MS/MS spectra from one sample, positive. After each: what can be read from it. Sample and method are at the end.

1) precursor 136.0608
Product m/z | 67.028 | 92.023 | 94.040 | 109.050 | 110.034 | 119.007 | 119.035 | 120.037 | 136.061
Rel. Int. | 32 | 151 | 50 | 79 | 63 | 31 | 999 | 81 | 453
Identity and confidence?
[M+H]+ of Adenine (C5H5N5); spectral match. Nc1ncnc2[nH]cnc12. Retention time: 33 s.

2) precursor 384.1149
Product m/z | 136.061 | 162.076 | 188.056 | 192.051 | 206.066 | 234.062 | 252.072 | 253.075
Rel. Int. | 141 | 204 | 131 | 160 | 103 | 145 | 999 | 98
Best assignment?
Level 2: S-N6-succinyladenosine | C14H17N5O8 | [M+H]+ | O=C(O)CC(Nc1ncnc2c1ncn2C1OC(CO)C(O)C1O)C(=O)O Regioisomers cannot be ruled out by MS2. Retention time: 44 s.

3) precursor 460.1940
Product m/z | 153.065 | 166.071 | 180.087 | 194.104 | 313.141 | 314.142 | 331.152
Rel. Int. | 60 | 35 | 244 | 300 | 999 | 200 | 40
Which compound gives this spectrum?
[M+H]+ of C20H25N7O6: 5-methyltetrahydrofolic acid, CN1c2c(nc(N)[nH]c2=O)NCC1CNc1ccc(C(=O)NC(CCC(=O)O)C(=O)O)cc1. Estimated probability 0.93. Retention time: 50 s.
Chance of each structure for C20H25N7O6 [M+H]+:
- 5-methyltetrahydrofolic acid, CN1c2c(nc(N)[nH]c2=O)NCC1CNc1ccc(C(=O)NC(CCC(=O)O)C(=O)O)cc1: 93%
- something else: 7%

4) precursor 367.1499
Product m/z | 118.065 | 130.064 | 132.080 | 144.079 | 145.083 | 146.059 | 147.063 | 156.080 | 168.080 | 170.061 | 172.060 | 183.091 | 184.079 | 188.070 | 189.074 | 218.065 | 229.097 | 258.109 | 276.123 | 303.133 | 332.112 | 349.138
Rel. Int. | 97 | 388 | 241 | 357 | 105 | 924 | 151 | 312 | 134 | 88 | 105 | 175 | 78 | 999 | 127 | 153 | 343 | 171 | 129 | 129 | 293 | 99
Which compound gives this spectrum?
[M+H]+ of C17H22N2O7. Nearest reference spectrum 1-beta-D-Glucopyranosyl-L-tryptophan, NC(Cc1cn(C2OC(CO)C(O)C(O)C2O)c2ccccc12)C(=O)O; the fit is partial, so an isomer is as likely. Retention time: 53 s.

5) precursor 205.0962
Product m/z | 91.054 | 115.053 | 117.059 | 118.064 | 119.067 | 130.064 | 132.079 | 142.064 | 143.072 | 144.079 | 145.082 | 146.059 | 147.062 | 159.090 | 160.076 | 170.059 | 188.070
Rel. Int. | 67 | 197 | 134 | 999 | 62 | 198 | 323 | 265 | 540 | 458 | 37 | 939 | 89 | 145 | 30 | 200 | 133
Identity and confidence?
Neutral formula C11H12N2O2 ([M+H]+); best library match Tryptophan, SMILES NC(Cc1c[nH]c2ccccc12)C(=O)O. Retention time: 55 s.

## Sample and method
Organism or sample type: Mus musculus
Acquired on: impact
Preparation in this study: C18 reversed-phase UHPLC, Bruker Maxis Impact QTOF, positive polarity data-dependent MS/MS; 5 µL injection; samples in 96-well plates.
This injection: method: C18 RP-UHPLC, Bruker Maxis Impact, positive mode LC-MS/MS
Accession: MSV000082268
